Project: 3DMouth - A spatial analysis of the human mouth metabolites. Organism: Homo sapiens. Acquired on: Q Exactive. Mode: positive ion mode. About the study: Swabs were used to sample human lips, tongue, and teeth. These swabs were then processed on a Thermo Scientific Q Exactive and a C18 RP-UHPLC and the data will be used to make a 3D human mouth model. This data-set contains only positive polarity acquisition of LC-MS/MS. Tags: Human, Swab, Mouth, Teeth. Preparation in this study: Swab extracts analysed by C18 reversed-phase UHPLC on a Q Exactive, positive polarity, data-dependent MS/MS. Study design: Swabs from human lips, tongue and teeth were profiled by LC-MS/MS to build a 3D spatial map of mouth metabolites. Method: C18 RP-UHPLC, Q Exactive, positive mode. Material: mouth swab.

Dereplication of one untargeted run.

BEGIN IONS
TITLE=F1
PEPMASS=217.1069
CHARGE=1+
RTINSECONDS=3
83.0497 15 C5H7O+
89.0602 8 C4H9O2+
101.0600 13 C5H9O2+
111.0443 52 C6H7O2+
129.0546 22 C6H9O3+
155.0701 100 C8H11O3+
156.0734 10
173.0807 67 C8H13O4+
199.0965 9 C10H15O4+
217.1068 69 C10H17O5+ (precursor)
END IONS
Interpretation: Composition C10H17O5+; not identified further. May be an in-source fragment. (p = 0.99)

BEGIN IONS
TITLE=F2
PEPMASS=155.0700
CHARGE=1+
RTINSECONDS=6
81.0711 14 C6H9+
83.0497 50 C5H7O+
99.0452 13 C5H7O2+
101.0601 30 C5H9O2+
109.0661 14 C7H9O+
111.0444 48 C6H7O2+
113.0610 17 C6H9O2+
127.0766 17 C7H11O2+
129.0559 20 C6H9O3+
155.0701 100 C8H11O3+ (precursor)
END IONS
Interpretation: Composition C8H11O3+; not identified further. May be an in-source fragment. (p = 0.91)

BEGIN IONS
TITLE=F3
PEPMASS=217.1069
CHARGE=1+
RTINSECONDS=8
83.0497 16 C5H7O+
89.0601 8 C4H9O2+
101.0601 11 C5H9O2+
111.0443 51 C6H7O2+
129.0547 17 C6H9O3+
155.0702 100 C8H11O3+
156.0736 11
173.0808 67 C8H13O4+
199.0964 7 C10H15O4+
217.1069 65 C10H17O5+ (precursor)
END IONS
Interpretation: Composition C10H17O5+; not identified further. May be an in-source fragment. (p = 0.99)

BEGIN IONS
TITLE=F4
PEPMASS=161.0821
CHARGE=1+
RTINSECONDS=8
79.0304 12 C4H3N2+
93.0452 52 C5H5N2+
95.0609 18 C5H7N2+
96.0447 25
111.0569 10
119.0607 24 C7H7N2+
120.0558 85 C6H6N3+
121.0646 23
134.0713 19 C7H8N3+
161.0823 100 C8H9N4+ (precursor)
END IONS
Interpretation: Composition C8H9N4+; not identified further. (p = 0.92)

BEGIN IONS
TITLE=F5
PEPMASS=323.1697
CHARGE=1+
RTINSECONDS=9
101.0607 6 C5H9O2+
111.0456 23 C6H7O2+
129.0561 10 C6H9O3+
155.0723 46 C8H11O3+
173.0809 60 C8H13O4+
174.0870 9
199.0980 7
217.1069 100 C10H17O5+
218.1140 16
261.1369 9 C12H21O6+
END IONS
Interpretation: Composition C14H27O8+; not identified further. (p = 0.98)

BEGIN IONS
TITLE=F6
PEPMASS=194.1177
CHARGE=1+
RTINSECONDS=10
89.0602 13
107.0507 3 C7H7O+
133.0877 3
135.0441 53 C8H7O2+
136.0493 5
149.9636 3
170.9758 5
172.9530 3
188.9242 3
194.1176 100 C11H16NO2+ (precursor)
END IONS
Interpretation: Composition C11H16NO2+; not identified further. (p = 0.99)

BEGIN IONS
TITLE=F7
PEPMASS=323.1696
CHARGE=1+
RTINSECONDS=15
111.0443 25 C6H7O2+
129.0561 8 C6H9O3+
155.0722 44 C8H11O3+
156.0752 3
173.0809 59 C8H13O4+
174.0857 4
199.0992 8
217.1069 100 C10H17O5+
218.1140 14
261.1361 7 C12H21O6+
END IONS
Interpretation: Composition C14H27O8+; not identified further. Class: Fatty Acyls. (p = 0.98)

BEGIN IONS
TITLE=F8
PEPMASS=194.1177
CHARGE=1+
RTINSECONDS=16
89.0602 12
107.0497 3 C7H7O+
109.9589 3
133.0876 3
135.0440 48 C8H7O2+
136.0477 4
142.9803 2
170.9733 5
172.9549 2
194.1175 100 C11H16NO2+ (precursor)
END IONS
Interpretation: Composition C11H16NO2+; not identified further. (p = 0.99)

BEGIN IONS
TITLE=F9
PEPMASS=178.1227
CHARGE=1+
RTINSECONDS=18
91.0547 16 C7H7+
118.0864 5
119.0493 50 C8H7O+
120.0526 5
121.0649 1
128.9861 1
155.9748 2
172.9523 2
174.9849 3
178.1225 100 C11H16NO+ (precursor)
END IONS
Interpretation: Composition C11H16NO+; not identified further. (p = 1.00)

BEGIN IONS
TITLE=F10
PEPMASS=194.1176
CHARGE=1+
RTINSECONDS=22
89.0602 13
109.9590 10
135.0440 49 C8H7O2+
136.0476 6
144.9974 8
170.9733 10
172.9948 10
177.0661 4
190.9564 6
194.1175 100 C11H16NO2+ (precursor)
END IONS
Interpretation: Composition C11H16NO2+; not identified further. (p = 0.99)

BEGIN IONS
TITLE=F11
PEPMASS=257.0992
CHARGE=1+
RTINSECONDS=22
84.9607 5
87.0454 12 C4H7O2+
114.0923 5
123.1184 9
140.0698 8
155.0724 22 C8H11O3+
204.9352 4
215.0936 5 C10H15O5+
234.9625 4
257.0994 100 C10H18NaO6+ (precursor)
END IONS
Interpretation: Ion C10H18NaO6+, likely [M+Na]+ of C10H18O6; structure open. This ion alone may not settle the call. (p = 0.91)

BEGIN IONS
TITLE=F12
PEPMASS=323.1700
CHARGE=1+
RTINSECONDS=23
111.0457 27 C6H7O2+
129.0563 10 C6H9O3+
155.0701 44 C8H11O3+
156.0753 4
173.0807 58 C8H13O4+
174.0864 9
199.0995 9
217.1066 100 C10H17O5+
218.1136 12
261.1367 5 C12H21O6+
END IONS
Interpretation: Composition C14H27O8+; not identified further. (p = 0.98)

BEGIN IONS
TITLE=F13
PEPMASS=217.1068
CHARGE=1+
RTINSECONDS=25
83.0497 15 C5H7O+
89.0602 8 C4H9O2+
101.0602 12 C5H9O2+
111.0443 49 C6H7O2+
129.0548 19 C6H9O3+
155.0702 100 C8H11O3+
156.0736 12
173.0808 61 C8H13O4+
199.0964 8 C10H15O4+
217.1063 93 C10H17O5+ (precursor)
END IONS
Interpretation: Composition C10H17O5+; not identified further. (p = 0.99)

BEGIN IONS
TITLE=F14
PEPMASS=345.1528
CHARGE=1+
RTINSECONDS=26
155.0719 19 C8H11O3+
173.0830 15 C8H13O4+
217.1109 4
334.3602 4
345.1516 100 C14H26NaO8+ (precursor)
END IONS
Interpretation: Composition C14H26NaO8+; not identified further. Class: Fatty Acyls. This ion alone may not settle the call. (p = 0.96)

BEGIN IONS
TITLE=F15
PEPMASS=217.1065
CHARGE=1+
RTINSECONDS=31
83.0496 15 C5H7O+
89.0601 7 C4H9O2+
101.0601 12 C5H9O2+
111.0443 48 C6H7O2+
129.0546 18 C6H9O3+
155.0701 100 C8H11O3+
156.0737 11
173.0807 61 C8H13O4+
174.0842 7
217.1059 99 C10H17O5+ (precursor)
END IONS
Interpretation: Composition C10H17O5+; not identified further. (p = 0.99)

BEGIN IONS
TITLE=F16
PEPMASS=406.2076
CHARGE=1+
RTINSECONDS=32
93.0013 6
111.0451 9 C6H7O2+
155.0723 93 C8H11O3+
173.0833 32 C8H13O4+
217.1100 27
328.6626 6
389.1810 100 C18H29O9+
390.1832 41
END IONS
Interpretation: Composition C18H32NO9+; not identified further. Class: Carboxylic acids and derivatives. (p = 0.99)

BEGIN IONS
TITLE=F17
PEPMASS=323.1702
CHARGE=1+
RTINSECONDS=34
84.9605 3
89.0609 3
111.0443 22 C6H7O2+
129.0555 5 C6H9O3+
155.0702 41 C8H11O3+
173.0806 55 C8H13O4+
174.0858 3
199.0978 8
217.1069 100 C10H17O5+
218.1134 11
END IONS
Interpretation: Composition C14H27O8+; not identified further. Class: Fatty Acyls. (p = 0.98)

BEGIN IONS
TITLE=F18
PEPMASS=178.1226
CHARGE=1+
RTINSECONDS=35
91.0547 13 C7H7+
119.0493 47 C8H7O+
120.0527 4
128.9881 3
132.1036 3
155.9749 3
156.9837 3
172.9530 4
174.9849 18
178.1225 100 C11H16NO+ (precursor)
END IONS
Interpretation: Composition C11H16NO+; not identified further. (p = 1.00)

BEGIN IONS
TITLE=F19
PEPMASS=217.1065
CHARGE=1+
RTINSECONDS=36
83.0497 13 C5H7O+
101.0601 11 C5H9O2+
111.0443 46 C6H7O2+
129.0547 17 C6H9O3+
155.0702 88 C8H11O3+
156.0734 9
173.0808 57 C8H13O4+
194.9434 18
199.0965 7 C10H15O4+
217.1058 100 C10H17O5+ (precursor)
END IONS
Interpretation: Composition C10H17O5+; not identified further. (p = 0.99)

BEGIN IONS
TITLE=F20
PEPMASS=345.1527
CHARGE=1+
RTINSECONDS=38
90.1100 2
111.0454 3 C6H7O2+
155.0606 3
155.0722 17 C8H11O3+
173.0826 11 C8H13O4+
248.1411 3
264.9675 3
322.8666 4
345.1520 100 C14H26NaO8+ (precursor)
END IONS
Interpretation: Composition C14H26NaO8+; not identified further. Class: Fatty Acyls. This ion alone may not settle the call. (p = 0.96)

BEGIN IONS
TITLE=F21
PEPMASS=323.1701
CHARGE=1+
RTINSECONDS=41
83.0501 4
111.0442 29 C6H7O2+
129.0558 5 C6H9O3+
155.0702 45 C8H11O3+
156.0751 4
173.0806 55 C8H13O4+
199.0983 5
217.1069 100 C10H17O5+
218.1136 12
261.1363 4 C12H21O6+
END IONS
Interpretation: Composition C14H27O8+; not identified further. (p = 0.98)

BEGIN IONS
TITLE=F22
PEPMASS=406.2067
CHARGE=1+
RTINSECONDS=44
111.0454 8 C6H7O2+
122.0725 5
155.0702 91 C8H11O3+
173.0836 32
217.1093 11 C10H17O5+
389.1800 100 C18H29O9+
390.1911 32
END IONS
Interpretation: Composition C18H32NO9+; not identified further. (p = 0.99)

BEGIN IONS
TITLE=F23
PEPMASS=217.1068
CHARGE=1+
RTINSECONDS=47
83.0497 14 C5H7O+
101.0601 13 C5H9O2+
111.0443 49 C6H7O2+
129.0546 17 C6H9O3+
155.0701 100 C8H11O3+
156.0734 11
173.0807 67 C8H13O4+
194.9434 31
199.0963 8 C10H15O4+
217.1062 88 C10H17O5+ (precursor)
END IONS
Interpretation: Composition C10H17O5+; not identified further. (p = 0.99)

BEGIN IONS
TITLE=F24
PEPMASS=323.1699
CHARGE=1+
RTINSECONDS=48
101.0608 5 C5H9O2+
111.0444 29 C6H7O2+
129.0558 9 C6H9O3+
155.0701 52 C8H11O3+
156.0757 3
173.0807 59 C8H13O4+
199.1001 3
217.1068 100 C10H17O5+
218.1126 6
261.1357 4 C12H21O6+
END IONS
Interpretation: Composition C14H27O8+; not identified further. Class: Fatty Acyls. (p = 0.98)

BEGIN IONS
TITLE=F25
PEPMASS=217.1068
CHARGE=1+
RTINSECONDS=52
83.0497 16 C5H7O+
101.0600 12 C5H9O2+
111.0443 54 C6H7O2+
129.0547 23 C6H9O3+
155.0702 100 C8H11O3+
156.0736 13
173.0808 68 C8H13O4+
194.9434 33
199.0968 9 C10H15O4+
217.1063 86 C10H17O5+ (precursor)
END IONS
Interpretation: Composition C10H17O5+; not identified further. (p = 0.99)

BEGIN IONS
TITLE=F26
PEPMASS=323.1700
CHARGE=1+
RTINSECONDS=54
111.0445 27 C6H7O2+
129.0556 5 C6H9O3+
155.0723 51 C8H11O3+
156.0747 3
173.0808 58 C8H13O4+
174.0860 3
199.0990 4
217.1067 100 C10H17O5+
218.1136 14
261.1357 10 C12H21O6+
END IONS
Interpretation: Composition C14H27O8+; not identified further. Class: Fatty Acyls. (p = 0.98)

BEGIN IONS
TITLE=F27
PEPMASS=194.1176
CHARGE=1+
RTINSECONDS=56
89.0602 7
107.0495 3 C7H7O+
109.9590 3
135.0440 54 C8H7O2+
136.0475 6
142.9799 2
144.9992 2
170.9731 5
172.9923 3
194.1174 100 C11H16NO2+ (precursor)
END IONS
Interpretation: Composition C11H16NO2+; not identified further. (p = 0.99)

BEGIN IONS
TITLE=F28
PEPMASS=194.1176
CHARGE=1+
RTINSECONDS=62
89.0602 7
107.0496 3 C7H7O+
109.9590 2
133.0875 2
135.0441 55 C8H7O2+
136.0474 6
141.9720 2
142.9801 2
170.9727 4
194.1175 100 C11H16NO2+ (precursor)
END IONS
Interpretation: Composition C11H16NO2+; not identified further. (p = 0.99)

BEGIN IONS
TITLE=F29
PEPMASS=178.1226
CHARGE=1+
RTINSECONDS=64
88.0229 3
91.0547 14 C7H7+
119.0493 46 C8H7O+
120.0540 5
121.0661 2 C8H9O+
132.1035 3
155.9751 3
172.9529 4
174.9849 14
178.1225 100 C11H16NO+ (precursor)
END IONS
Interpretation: Composition C11H16NO+; not identified further. (p = 1.00)

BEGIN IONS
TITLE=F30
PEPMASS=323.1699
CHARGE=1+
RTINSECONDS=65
89.0606 3
111.0444 26 C6H7O2+
129.0558 10 C6H9O3+
155.0703 47 C8H11O3+
173.0808 64 C8H13O4+
174.0861 5
199.0983 7
217.1069 100 C10H17O5+
218.1136 14
261.1365 6 C12H21O6+
END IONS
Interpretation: Composition C14H27O8+; not identified further. (p = 0.98)

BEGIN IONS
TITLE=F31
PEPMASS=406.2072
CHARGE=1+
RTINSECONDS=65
111.0452 8 C6H7O2+
155.0703 100 C8H11O3+
171.0070 5
173.0813 38 C8H13O4+
217.1100 22
294.2034 6
369.6940 5
389.1806 85 C18H29O9+
390.1871 9
402.1366 6
END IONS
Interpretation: Composition C18H32NO9+; not identified further. Class: Carboxylic acids and derivatives. (p = 0.99)

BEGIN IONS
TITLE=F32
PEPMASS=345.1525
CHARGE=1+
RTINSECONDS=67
83.0502 3 C5H7O+
111.0453 3 C6H7O2+
155.0699 22
173.0833 15 C8H13O4+
217.1087 7 C10H17O5+
310.6647 3
322.8670 5
345.1516 100 C14H26NaO8+ (precursor)
END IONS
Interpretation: Composition C14H26NaO8+; not identified further. This ion alone may not settle the call. (p = 0.96)

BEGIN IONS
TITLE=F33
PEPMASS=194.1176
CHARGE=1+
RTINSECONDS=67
89.0602 7
107.0494 4 C7H7O+
109.9588 3
133.0875 2
135.0440 51 C8H7O2+
136.0473 6
142.9783 3
170.9728 5
172.9547 2
194.1175 100 C11H16NO2+ (precursor)
END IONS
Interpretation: Composition C11H16NO2+; not identified further. (p = 0.99)

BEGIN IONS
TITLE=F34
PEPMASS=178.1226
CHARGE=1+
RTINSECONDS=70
88.0230 3
91.0547 13 C7H7+
119.0493 49 C8H7O+
120.0527 5
132.1035 3
154.9431 2
155.9747 3
172.9525 6
174.9849 17
178.1225 100 C11H16NO+ (precursor)
END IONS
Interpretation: Composition C11H16NO+; not identified further. (p = 1.00)

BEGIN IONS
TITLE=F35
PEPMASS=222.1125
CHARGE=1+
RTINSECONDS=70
89.0610 16
93.0713 15 C7H9+
119.0495 43 C8H7O+
155.9767 39
163.0411 20 C9H7O3+
165.0546 24 C9H9O3+
177.9592 24
178.1229 38 C11H16NO+
200.9726 38
222.1122 100 C12H16NO3+ (precursor)
END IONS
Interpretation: Composition C12H16NO3+; not identified further. (p = 0.96)

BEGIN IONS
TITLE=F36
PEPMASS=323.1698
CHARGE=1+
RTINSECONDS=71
89.0608 5 C4H9O2+
111.0454 28 C6H7O2+
129.0559 5 C6H9O3+
155.0700 50 C8H11O3+
173.0809 51 C8H13O4+
174.0854 4
199.0981 6
217.1069 100 C10H17O5+
218.1138 15
261.1359 5 C12H21O6+
END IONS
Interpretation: Composition C14H27O8+; not identified further. (p = 0.98)

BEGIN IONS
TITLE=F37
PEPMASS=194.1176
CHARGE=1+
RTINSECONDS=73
89.0602 7
107.0497 3 C7H7O+
109.9589 3
114.1292 2
135.0440 49 C8H7O2+
136.0474 5
141.9706 3
142.9803 2
170.9729 4
194.1174 100 C11H16NO2+ (precursor)
END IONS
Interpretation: Composition C11H16NO2+; not identified further. (p = 0.99)

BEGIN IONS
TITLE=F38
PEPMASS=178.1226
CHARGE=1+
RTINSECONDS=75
88.0229 3
91.0547 16 C7H7+
119.0493 50 C8H7O+
120.0542 5
121.0663 2
132.1021 4
155.9749 3
172.9526 5
174.9848 18
178.1225 100 C11H16NO+ (precursor)
END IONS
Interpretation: Composition C11H16NO+; not identified further. (p = 1.00)
